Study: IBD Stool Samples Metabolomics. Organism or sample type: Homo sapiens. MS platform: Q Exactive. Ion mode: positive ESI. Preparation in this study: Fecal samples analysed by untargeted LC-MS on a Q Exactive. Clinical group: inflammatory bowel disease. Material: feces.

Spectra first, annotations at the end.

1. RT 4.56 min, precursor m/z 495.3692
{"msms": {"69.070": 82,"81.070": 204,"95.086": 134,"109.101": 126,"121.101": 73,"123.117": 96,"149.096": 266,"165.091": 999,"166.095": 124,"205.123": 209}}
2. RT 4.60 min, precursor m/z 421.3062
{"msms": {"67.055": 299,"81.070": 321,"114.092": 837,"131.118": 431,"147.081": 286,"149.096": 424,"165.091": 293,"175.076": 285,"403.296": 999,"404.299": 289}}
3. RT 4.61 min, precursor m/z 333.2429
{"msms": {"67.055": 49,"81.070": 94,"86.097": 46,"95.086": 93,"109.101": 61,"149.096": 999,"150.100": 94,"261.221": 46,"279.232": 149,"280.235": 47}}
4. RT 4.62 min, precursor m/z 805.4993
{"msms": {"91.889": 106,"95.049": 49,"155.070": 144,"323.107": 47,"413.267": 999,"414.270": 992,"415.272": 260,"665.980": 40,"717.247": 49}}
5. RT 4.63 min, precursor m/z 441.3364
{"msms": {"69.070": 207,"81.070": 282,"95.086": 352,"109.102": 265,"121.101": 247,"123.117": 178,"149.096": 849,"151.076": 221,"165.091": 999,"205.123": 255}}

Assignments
1 (495.3692): Ion C29H51O6+, likely [M+H]+ of C29H50O6; structure open. Class: Prenol lipids.
Annotated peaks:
  m/z 205.123 C13H17O2+
  m/z 165.091 C10H13O2+
  m/z 149.096 C10H13O+
  m/z 123.117 C9H15+
  m/z 121.101 C9H13+
  m/z 109.101 C8H13+
  m/z 95.086 C7H11+
  m/z 81.070 C6H9+
  m/z 69.070 C5H9+
2 (421.3062): Ion C24H41N2O4+, likely [M+H]+ of C24H40N2O4; structure open.
Annotated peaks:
  m/z 403.296 C24H39N2O3+ (H2O lost)
  m/z 175.076 C11H11O2+
  m/z 165.091 C10H13O2+
  m/z 149.096 C10H13O+
  m/z 147.081 C10H11O+
  m/z 131.118 C6H15N2O+
  m/z 114.092 C6H12NO+
  m/z 81.070 C6H9+
  m/z 67.055 C5H7+
3 (333.2429): The ion is C21H33O3+.
Annotated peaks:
  m/z 279.232 C18H31O2+ (C3H2O lost)
  m/z 261.221 C18H29O+ (C3H4O2 lost)
  m/z 149.096 C10H13O+
  m/z 109.101 C8H13+
  m/z 95.086 C7H11+
  m/z 81.070 C6H9+
  m/z 67.055 C5H7+
4 (805.4993): No annotation.
5 (441.3364): The ion is C29H45O3+. Class: Prenol lipids.
Annotated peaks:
  m/z 205.123 C13H17O2+
  m/z 165.091 C10H13O2+
  m/z 151.076 C9H11O2+
  m/z 149.096 C10H13O+
  m/z 123.117 C9H15+
  m/z 121.101 C9H13+
  m/z 109.102 C8H13+
  m/z 95.086 C7H11+
  m/z 81.070 C6H9+
  m/z 69.070 C5H9+
